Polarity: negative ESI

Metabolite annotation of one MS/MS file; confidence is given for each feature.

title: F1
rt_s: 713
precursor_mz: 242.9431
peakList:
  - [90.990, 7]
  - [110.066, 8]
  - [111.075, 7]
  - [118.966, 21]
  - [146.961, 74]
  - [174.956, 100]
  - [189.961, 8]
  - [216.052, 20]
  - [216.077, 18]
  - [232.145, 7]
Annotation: Unassigned.

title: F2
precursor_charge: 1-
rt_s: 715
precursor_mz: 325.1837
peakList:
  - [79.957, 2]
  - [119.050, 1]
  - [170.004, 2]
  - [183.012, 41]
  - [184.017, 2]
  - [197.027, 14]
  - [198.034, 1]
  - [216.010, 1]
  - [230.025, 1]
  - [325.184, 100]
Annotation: Composition C18H29O3S-; not identified further. Class: Benzene and substituted derivatives. Estimated probability 1.00.

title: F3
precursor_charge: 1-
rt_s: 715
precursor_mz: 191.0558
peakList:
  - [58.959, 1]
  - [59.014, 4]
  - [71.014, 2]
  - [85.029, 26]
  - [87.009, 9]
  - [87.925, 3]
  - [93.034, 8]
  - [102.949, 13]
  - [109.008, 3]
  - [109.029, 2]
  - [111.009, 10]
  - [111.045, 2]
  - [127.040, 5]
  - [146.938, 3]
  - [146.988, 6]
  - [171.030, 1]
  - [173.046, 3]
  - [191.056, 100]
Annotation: Peaks explained: 127.040 C6H7O3-, 111.009 C5H3O3-, 93.034 C6H5O-, 87.009 C3H3O3-, 85.029 C4H5O2-, 59.014 C2H3O2-. Composition C7H11O6-; not identified further. Class: Organooxygen compounds. Possibly formed in the source. Estimated probability 1.00.

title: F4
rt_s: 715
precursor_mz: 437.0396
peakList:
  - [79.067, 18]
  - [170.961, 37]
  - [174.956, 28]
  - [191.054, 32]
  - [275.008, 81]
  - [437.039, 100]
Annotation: No confident match or formula.

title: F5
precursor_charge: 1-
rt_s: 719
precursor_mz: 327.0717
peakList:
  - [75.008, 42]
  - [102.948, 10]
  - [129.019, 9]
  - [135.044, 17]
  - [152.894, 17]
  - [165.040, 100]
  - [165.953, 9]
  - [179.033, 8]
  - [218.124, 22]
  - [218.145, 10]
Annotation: Ion C14H15O9-, likely [M-H]- of C14H16O9; structure open. Estimated probability 0.94.
Ranked candidates for C14H16O9 [M-H]-: O=C(C=Cc1ccc(O)c(O)c1)OCC(O)(CO)C(O)C(=O)O, p=29%; not listed, p=71%

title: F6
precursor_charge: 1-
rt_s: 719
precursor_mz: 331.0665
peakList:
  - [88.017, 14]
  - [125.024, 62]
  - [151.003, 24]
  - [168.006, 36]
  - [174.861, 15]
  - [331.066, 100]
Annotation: Ion C13H15O10-, likely [M-H]- of C13H16O10; structure open. Estimated probability 0.89.
Ranked candidates for C13H16O10 [M-H]-: 4-Glucogallic acid, O=C(O)c1cc(O)c(OC2OC(CO)C(O)C(O)C2O)c(O)c1, p=30%; O=C(O)c1c(O)cc(OC2OC(CO)C(O)C(O)C2O)cc1O, p=16%; 3-Glucogallic acid, O=C(O)c1cc(O)c(O)c(OC2OC(CO)C(O)C(O)C2O)c1, p=7%; O=C(O)c1c(O)cc(O)cc1OC1OC(CO)C(O)C(O)C1O, p=5%; not listed, p=42%
